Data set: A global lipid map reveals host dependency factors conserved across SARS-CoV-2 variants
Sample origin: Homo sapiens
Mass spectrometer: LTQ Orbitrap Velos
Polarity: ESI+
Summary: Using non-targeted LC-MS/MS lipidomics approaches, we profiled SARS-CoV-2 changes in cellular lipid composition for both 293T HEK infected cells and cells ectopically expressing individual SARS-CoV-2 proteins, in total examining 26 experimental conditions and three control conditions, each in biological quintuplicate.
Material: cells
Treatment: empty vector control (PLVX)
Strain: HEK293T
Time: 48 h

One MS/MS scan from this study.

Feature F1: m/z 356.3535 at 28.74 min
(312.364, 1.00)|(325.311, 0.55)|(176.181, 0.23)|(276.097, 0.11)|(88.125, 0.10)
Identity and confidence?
The ion is C22H46NO2+. Estimated probability 0.99.
Peak formulas, by exact mass: 312.364 C21H46N+ (loss of CO2); 325.311 C21H41O2+ (loss of CH5N)
